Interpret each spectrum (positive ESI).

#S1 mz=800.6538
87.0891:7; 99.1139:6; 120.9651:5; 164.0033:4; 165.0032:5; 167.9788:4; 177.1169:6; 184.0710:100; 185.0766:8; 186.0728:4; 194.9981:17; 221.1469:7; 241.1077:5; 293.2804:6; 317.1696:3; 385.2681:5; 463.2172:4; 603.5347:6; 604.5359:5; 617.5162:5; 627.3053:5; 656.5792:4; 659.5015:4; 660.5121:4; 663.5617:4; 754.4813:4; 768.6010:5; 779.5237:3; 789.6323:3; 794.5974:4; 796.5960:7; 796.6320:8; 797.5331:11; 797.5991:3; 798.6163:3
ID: Level 3: PC O-38:2 | C46H90NO7P | [M+H]+. Retention time: 783 s.
Peaks: 663.5617: C38H80O6P+; 604.5359: C35H75NO4P+; 603.5347: C39H71O4+; 385.2681: C18H42O6P+; 293.2804: C20H37O+

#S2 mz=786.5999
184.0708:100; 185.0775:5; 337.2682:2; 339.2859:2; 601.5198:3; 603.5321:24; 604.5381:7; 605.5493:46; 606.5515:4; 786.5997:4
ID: PC 36:2, C44H84NO8P, [M+H]+; phosphatidylcholine by its class-specific fragments. Retention time: 802 s.
Peaks: 786.5997: precursor; 605.5493: C39H73O4+; 603.5321: C39H71O4+

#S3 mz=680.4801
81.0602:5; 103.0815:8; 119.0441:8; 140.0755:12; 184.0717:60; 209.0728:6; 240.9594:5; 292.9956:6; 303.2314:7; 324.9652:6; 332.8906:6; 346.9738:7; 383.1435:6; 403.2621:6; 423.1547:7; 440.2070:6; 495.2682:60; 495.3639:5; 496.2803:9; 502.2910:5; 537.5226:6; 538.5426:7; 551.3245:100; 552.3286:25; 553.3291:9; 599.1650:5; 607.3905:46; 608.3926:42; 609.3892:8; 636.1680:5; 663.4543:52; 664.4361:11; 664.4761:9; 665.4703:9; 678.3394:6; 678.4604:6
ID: The ion is C42H67NO4P+. (p = 0.91). Retention time: 798 s.
Peaks: 663.4543: C42H64O4P+ (loss of NH3); 607.3905: C38H56O4P+ (loss of C4H11N); 551.3245: C34H48O4P+; 495.2682: C30H40O4P+

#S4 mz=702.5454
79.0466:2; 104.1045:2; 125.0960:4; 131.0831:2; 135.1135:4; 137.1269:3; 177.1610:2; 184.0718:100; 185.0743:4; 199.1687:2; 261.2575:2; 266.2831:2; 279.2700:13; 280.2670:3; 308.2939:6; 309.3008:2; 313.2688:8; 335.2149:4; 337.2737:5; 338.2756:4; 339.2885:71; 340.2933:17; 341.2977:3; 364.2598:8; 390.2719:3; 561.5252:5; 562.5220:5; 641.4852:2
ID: The ion is C39H77NO7P+. Likely class: Glycerophospholipids. (p = 1.00). Retention time: 791 s.
Peaks: 561.5252: C37H69O3+; 339.2885: C21H39O3+; 337.2737: C21H37O3+; 308.2939: C20H38NO+; 279.2700: C19H35O+; 125.0960: C8H13O+

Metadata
Sample origin: Homo sapiens
Acquired on: maXis
Study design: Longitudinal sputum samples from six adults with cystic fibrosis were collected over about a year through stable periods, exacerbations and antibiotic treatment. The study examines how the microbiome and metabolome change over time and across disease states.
Sample: method: Bruker maXis Impact II, C18 reversed-phase LC-MS/MS; clinical group: cystic fibrosis; material: sputum; extract: ethyl acetate and methanol
Data set: Longitudinal CF Sputum Samples
